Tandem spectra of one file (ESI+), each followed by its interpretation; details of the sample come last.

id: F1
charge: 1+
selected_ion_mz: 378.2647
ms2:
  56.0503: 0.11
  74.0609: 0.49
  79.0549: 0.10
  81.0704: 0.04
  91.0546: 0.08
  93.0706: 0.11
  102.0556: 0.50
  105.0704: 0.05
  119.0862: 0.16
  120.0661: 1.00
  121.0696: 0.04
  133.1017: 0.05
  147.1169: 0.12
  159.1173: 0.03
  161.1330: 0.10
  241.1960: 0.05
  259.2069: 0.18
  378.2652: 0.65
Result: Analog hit: FA 18:3 amide of threonine | [M+H]+ | delta -2.0157 | -H2. That gives C22H35NO4 ([M+H]+). Probably two fewer hydrogens (one more ring or double bond); the site is not known. The link is tentative. RT = 20.2 min.
Peak formulas, by exact mass: 56.0503: C3H6N+ | 74.0609: C3H8NO+ | 79.0549: C6H7+ | 81.0704: C6H9+ | 91.0546: C7H7+ | 93.0706: C7H9+ | 102.0556: C4H8NO2+ | 105.0704: C8H9+ | 119.0862: C9H11+ | 120.0661: C4H10NO3+ | 133.1017: C10H13+ | 147.1169: C11H15+ | 159.1173: C12H15+ | 161.1330: C12H17+ | 241.1960: C18H25+ loss of C4H11NO4 | 259.2069: C18H27O+ loss of C4H9NO3 | 378.2652: precursor

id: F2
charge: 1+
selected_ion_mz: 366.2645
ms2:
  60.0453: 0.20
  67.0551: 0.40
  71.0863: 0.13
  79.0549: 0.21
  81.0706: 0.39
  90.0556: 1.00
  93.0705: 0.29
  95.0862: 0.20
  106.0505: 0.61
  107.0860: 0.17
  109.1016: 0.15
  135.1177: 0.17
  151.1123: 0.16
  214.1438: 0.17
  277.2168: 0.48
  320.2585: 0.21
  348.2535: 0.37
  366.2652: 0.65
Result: Composition C21H36NO4+; not identified further. (p = 1.00). RT = 20.6 min.
Peak formulas, by exact mass: 60.0453: C2H6NO+ | 67.0551: C5H7+ | 71.0863: C5H11+ | 79.0549: C6H7+ | 81.0706: C6H9+ | 90.0556: C3H8NO2+ | 93.0705: C7H9+ | 95.0862: C7H11+ | 106.0505: C3H8NO3+ | 107.0860: C8H11+ | 109.1016: C8H13+ | 135.1177: C10H15+ | 151.1123: C10H15O+ | 277.2168: C18H29O2+ loss of C3H7NO2 | 366.2652: precursor

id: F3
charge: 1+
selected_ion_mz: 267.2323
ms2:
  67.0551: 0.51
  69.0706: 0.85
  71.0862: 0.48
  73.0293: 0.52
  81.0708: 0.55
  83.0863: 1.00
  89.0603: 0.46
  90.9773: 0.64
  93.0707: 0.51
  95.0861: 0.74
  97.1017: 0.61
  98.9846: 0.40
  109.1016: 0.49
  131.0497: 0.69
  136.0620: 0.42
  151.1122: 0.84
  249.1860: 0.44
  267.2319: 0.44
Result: Ion C17H31O2+, likely [M+H]+ of C17H30O2; structure open. (p = 0.94). RT = 20.7 min.
Peak formulas, by exact mass: 67.0551: C5H7+ | 69.0706: C5H9+ loss of C12H22O2 | 71.0862: C5H11+ loss of C12H20O2 | 73.0293: C3H5O2+ loss of C14H26 | 81.0708: C6H9+ loss of C11H22O2 | 83.0863: C6H11+ loss of C11H20O2 | 93.0707: C7H9+ loss of C10H22O2 | 95.0861: C7H11+ loss of C10H20O2 | 97.1017: C7H13+ loss of C10H18O2 | 109.1016: C8H13+ loss of C9H18O2 | 151.1122: C10H15O+ loss of C7H16O | 267.2319: precursor

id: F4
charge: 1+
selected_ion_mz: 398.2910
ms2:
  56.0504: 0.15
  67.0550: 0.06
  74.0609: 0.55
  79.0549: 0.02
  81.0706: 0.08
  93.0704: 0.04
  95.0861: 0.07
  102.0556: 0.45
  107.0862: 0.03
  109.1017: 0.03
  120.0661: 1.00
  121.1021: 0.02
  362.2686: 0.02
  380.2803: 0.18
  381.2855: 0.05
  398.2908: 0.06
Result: Level 3: related to FA 18:1 amide of homoserine, with +O -H2 (+13.9793 Da). That gives C22H39NO5 ([M+H]+). Likely change: CH2 oxidized to a carbonyl. RT = 20.8 min.
Peak formulas, by exact mass: 56.0504: C3H6N+ | 67.0550: C5H7+ | 74.0609: C3H8NO+ | 79.0549: C6H7+ | 81.0706: C6H9+ | 93.0704: C7H9+ | 95.0861: C7H11+ | 102.0556: C4H8NO2+ | 107.0862: C8H11+ | 109.1017: C8H13+ | 120.0661: C4H10NO3+ | 121.1021: C9H13+ | 398.2908: precursor

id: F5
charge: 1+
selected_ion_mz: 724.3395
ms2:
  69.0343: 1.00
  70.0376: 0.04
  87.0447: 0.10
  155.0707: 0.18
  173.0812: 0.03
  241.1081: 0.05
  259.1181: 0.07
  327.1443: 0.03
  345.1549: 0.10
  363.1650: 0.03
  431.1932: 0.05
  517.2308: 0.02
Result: Ion C32H54NO17+, likely [M+NH4]+ of C32H50O17; structure open. (p = 0.93). RT = 20.9 min.
Peak formulas, by exact mass: 69.0343: C4H5O+ | 87.0447: C4H7O2+ | 155.0707: C8H11O3+ | 241.1081: C12H17O5+ | 259.1181: C12H19O6+ | 431.1932: C20H31O10+
Possible structures for C32H50O17 [M+NH4]+ (probability): CC(O)CC(=O)OC(C)CC(=O)OC(C)CC(=O)OC(C)CC(=O)OC(C)CC(=O)OC(C)CC(=O)OC(C)CC(=O)OC(C)CC(=O)O (in silico), p=23% | not listed, p=77%

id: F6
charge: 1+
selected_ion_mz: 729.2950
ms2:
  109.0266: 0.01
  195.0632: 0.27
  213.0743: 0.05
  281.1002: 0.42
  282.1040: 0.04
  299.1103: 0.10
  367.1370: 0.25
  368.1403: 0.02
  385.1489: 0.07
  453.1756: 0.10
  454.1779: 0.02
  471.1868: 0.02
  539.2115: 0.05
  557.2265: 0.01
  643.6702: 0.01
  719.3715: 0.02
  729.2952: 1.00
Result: Ion C32H50NaO17+, likely [M+Na]+ of C32H50O17; structure open. (p = 1.00). RT = 20.9 min.
Peak formulas, by exact mass: 195.0632: C8H12NaO4+ | 213.0743: C8H14NaO5+ | 281.1002: C12H18NaO6+ | 385.1489: C16H26NaO9+ | 453.1756: C20H30NaO10+ | 539.2115: C24H36NaO12+ loss of C8H14O5 | 729.2952: precursor
Possible structures for C32H50O17 [M+Na]+ (probability): CC(O)CC(=O)OC(C)CC(=O)OC(C)CC(=O)OC(C)CC(=O)OC(C)CC(=O)OC(C)CC(=O)OC(C)CC(=O)OC(C)CC(=O)O (in silico), p=23% | not listed, p=77%

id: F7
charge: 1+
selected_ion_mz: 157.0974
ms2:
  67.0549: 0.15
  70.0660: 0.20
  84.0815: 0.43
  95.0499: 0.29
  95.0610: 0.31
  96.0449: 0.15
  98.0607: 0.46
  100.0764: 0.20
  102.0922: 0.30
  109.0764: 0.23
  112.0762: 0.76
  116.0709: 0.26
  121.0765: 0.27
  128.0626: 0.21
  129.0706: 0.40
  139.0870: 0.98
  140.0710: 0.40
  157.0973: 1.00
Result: Composition C7H13N2O2+; not identified further. (p = 0.98). RT = 21.0 min.
Peak formulas, by exact mass: 67.0549: C5H7+ loss of C2H6N2O2 | 70.0660: C4H8N+ loss of C3H5NO2 | 84.0815: C5H10N+ loss of C2H3NO2 | 95.0499: C6H7O+ loss of CH6N2O | 95.0610: C5H7N2+ loss of C2H6O2 | 96.0449: C5H6NO+ loss of C2H7NO | 98.0607: C5H8NO+ loss of C2H5NO | 100.0764: C5H10NO+ loss of C2H3NO | 102.0922: C5H12NO+ loss of C2HNO | 109.0764: C6H9N2+ loss of CH4O2 | 112.0762: C6H10NO+ loss of CH3NO | 116.0709: C5H10NO2+ loss of C2H3N | 121.0765: C7H9N2+ loss of 2 H2O | 139.0870: C7H11N2O+ loss of H2O | 140.0710: C7H10NO2+ loss of NH3 | 157.0973: precursor

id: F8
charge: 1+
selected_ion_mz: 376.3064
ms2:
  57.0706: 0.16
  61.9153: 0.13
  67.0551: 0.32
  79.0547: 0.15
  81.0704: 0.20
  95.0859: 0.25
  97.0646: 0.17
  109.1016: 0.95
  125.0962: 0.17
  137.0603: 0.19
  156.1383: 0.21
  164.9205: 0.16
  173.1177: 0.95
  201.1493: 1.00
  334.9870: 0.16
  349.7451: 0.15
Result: Composition C20H42NO5+; not identified further. (p = 0.97). RT = 21.1 min.
Peak formulas, by exact mass: 57.0706: C4H9+ | 67.0551: C5H7+ | 79.0547: C6H7+ | 81.0704: C6H9+ | 95.0859: C7H11+ | 97.0646: C6H9O+ | 109.1016: C8H13+ | 125.0962: C8H13O+ | 137.0603: C8H9O2+ | 156.1383: C9H18NO+ | 173.1177: C9H17O3+ | 201.1493: C11H21O3+ loss of C9H21NO2

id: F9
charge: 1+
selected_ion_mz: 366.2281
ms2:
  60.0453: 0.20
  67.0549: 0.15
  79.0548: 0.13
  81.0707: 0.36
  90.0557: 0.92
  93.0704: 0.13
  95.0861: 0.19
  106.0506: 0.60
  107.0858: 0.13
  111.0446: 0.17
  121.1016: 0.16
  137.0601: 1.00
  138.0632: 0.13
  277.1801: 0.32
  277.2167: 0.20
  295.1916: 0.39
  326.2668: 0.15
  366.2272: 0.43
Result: Ion C20H32NO5+, likely [M+H]+ of C20H31NO5; structure open. (p = 0.78). RT = 21.1 min.
Peak formulas, by exact mass: 60.0453: C2H6NO+ | 67.0549: C5H7+ | 79.0548: C6H7+ | 81.0707: C6H9+ | 90.0557: C3H8NO2+ | 93.0704: C7H9+ | 95.0861: C7H11+ | 106.0506: C3H8NO3+ | 107.0858: C8H11+ | 111.0446: C6H7O2+ | 121.1016: C9H13+ | 137.0601: C8H9O2+ | 277.2167: C18H29O2+ loss of C2H3NO3 | 295.1916: C17H27O4+ loss of C3H5NO | 366.2272: precursor

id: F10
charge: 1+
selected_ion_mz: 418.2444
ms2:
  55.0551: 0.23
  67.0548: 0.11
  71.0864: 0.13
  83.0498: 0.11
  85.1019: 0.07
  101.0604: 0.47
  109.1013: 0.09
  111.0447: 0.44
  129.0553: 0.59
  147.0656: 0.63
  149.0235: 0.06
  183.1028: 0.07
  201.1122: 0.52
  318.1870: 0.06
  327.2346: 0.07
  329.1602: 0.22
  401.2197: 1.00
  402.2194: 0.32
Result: Composition C20H36NO8+; not identified further. (p = 1.00). RT = 21.2 min.
Peak formulas, by exact mass: 55.0551: C4H7+ | 67.0548: C5H7+ | 71.0864: C5H11+ | 83.0498: C5H7O+ | 85.1019: C6H13+ | 101.0604: C5H9O2+ | 109.1013: C8H13+ | 111.0447: C6H7O2+ | 129.0553: C6H9O3+ | 147.0656: C6H11O4+ | 149.0235: C8H5O3+ | 183.1028: C10H15O3+ | 329.1602: C16H25O7+ loss of C4H11NO | 401.2197: C20H33O8+ loss of NH3

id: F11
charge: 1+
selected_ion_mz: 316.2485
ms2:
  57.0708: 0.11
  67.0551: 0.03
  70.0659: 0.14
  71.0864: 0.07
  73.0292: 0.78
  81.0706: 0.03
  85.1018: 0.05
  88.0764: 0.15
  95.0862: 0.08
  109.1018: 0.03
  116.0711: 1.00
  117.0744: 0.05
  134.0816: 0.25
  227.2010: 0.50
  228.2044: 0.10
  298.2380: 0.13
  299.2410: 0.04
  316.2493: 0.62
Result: Composition C17H34NO4+; not identified further. (p = 1.00). RT = 21.3 min.
Peak formulas, by exact mass: 57.0708: C4H9+ | 70.0659: C4H8N+ | 71.0864: C5H11+ | 73.0292: C3H5O2+ | 85.1018: C6H13+ | 88.0764: C4H10NO+ | 95.0862: C7H11+ | 116.0711: C5H10NO2+ | 134.0816: C5H12NO3+ loss of C12H22O | 227.2010: C14H27O2+ loss of C3H7NO2 | 316.2493: precursor

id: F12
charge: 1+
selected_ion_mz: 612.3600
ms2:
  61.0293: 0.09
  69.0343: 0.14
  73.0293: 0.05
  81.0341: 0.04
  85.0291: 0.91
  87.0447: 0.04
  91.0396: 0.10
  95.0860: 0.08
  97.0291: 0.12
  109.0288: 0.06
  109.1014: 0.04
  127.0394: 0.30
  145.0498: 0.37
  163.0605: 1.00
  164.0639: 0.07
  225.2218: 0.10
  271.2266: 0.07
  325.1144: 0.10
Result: Ion C28H54NO13+, likely [M+NH4]+ of C28H50O13; structure open. Class: Fatty Acyls. (p = 0.96). RT = 21.3 min.
Peak formulas, by exact mass: 61.0293: C2H5O2+ | 69.0343: C4H5O+ | 73.0293: C3H5O2+ | 85.0291: C4H5O2+ | 87.0447: C4H7O2+ | 91.0396: C3H7O3+ | 95.0860: C7H11+ | 97.0291: C5H5O2+ | 109.0288: C6H5O2+ | 127.0394: C6H7O3+ | 145.0498: C6H9O4+ | 163.0605: C6H11O5+ | 225.2218: C15H29O+ | 325.1144: C12H21O10+

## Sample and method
Source: Cyrtopodium glutiniferum
Mass spectrometer: Q Exactive Plus
Study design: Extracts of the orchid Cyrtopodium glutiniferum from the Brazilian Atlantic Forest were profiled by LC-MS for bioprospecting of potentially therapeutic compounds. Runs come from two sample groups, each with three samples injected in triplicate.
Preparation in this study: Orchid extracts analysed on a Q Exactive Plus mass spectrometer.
Data set: Cyrtopodium glutiniferum Atlantic Forest
